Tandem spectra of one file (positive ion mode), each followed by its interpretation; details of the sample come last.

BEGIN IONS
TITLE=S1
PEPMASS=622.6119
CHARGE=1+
236.237 4
250.253 3
252.268 4 C17H34N+
264.269 53 C18H34N+
282.280 7 C18H36NO+
340.356 2
574.586 2
586.589 12
604.601 100 C40H78NO2+ loss of H2O
622.612 21 precursor
END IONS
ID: ceramide; Cer 18:1;O2/22:0; C40H79NO3; [M+H]+. RT = 8.5 min

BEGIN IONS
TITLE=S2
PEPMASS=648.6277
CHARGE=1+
252.268 4 C17H34N+
264.269 47 C18H34N+
282.279 8 C18H36NO+
600.608 3
612.602 14
630.614 100
648.625 22 precursor
END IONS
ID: Level 3: Cer 18:1;O2/24:1 | C42H81NO3 | [M+H]+. RT = 8.5 min

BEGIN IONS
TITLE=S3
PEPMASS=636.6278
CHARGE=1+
236.238 1
250.253 11 C17H32N+
252.268 4
264.269 39 C18H34N+
268.264 1
282.280 6 C18H36NO+
354.373 1
588.606 3
600.607 11 C41H78NO+ loss of 2 H2O
618.617 100 C41H80NO2+ loss of H2O
636.626 21 precursor
END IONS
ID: Lipid: Cer 18:1;O2/23:0 (C41H81NO3, [M+H]+). RT = 8.8 min

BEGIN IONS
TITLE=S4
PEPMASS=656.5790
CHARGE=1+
57.073 1
183.174 3 C12H23O+
211.206 1
264.270 2
281.016 1
309.048 3
313.276 1
355.281 1
355.312 1
383.316 30 C23H43O4+
411.346 26 C25H47O4+
439.379 75 C27H51O4+
467.408 22 C29H55O4+
495.439 16 C31H59O4+
523.471 9 C33H63O4+
549.292 1
579.331 1
591.368 3
609.395 1
621.430 1
621.577 4
639.426 2
656.582 100 precursor
END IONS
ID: triacylglycerol; TG 36:0; C39H74O6; [M+NH4]+. RT = 8.8 min

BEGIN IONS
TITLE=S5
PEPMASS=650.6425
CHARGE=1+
252.268 7 C17H34N+
264.269 55 C18H34N+
282.279 11 C18H36NO+
368.387 3
602.621 4 C41H80NO+ loss of CH4O2
614.620 18
630.603 1
632.630 100
650.641 24 precursor
END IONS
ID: Cer 18:1;O2/24:0, C42H83NO3, [M+H]+; ceramide by its class-specific fragments. RT = 9.0 min

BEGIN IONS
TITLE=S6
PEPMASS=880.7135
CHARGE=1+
184.073 11 C5H15NO4P+
217.018 1
621.481 1
686.640 11
821.615 1
880.711 100 precursor
END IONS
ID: Lipid: PC O-44:4 (C52H98NO7P, [M+H]+). RT = 9.1 min

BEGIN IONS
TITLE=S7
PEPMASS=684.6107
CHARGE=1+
71.088 1
81.072 1
85.099 1
95.087 1
155.140 1
183.174 1
211.204 1
239.235 1
369.348 2
383.316 7 C23H43O4+
411.345 41
439.377 32 C27H51O4+
467.360 1
467.406 38
495.438 16
523.468 14
551.499 14
579.521 1
682.436 1
684.611 100 precursor
END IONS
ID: Lipid: TG 38:0 (C41H78O6, [M+NH4]+). RT = 9.2 min

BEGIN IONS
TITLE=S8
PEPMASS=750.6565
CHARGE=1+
59.063 2
88.077 1 C4H10NO+
263.241 1
369.351 1 C27H45+
451.377 4 C28H51O4+
453.394 20 C28H53O4+
463.377 1 C29H51O4+
465.393 1 C29H53O4+
467.407 1
477.394 6 C30H53O4+
479.408 5 C30H55O4+
491.409 10 C31H55O4+
493.423 5 C31H57O4+
494.490 1
505.425 5 C32H57O4+
507.441 5 C32H59O4+
519.439 3 C33H59O4+
521.448 1
522.521 2
533.460 3 C34H61O4+
535.472 1 C34H63O4+
547.472 3 C35H63O4+
549.483 1
550.552 2
561.487 9 C36H65O4+
563.495 2
568.567 1 C36H74NO3+
575.501 4
589.522 1 C38H69O4+
603.535 1
651.680 1
715.607 1
732.721 5
733.634 1 C46H85O6+ loss of NH3
750.656 100 precursor
END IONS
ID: Level 3: TG 43:2 | C46H84O6 | [M+NH4]+. RT = 9.5 min

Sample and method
Organism or sample type: Homo sapiens
Method: positive mode QTOF
Clinical group: healthy control
Material: fasted plasma
Title: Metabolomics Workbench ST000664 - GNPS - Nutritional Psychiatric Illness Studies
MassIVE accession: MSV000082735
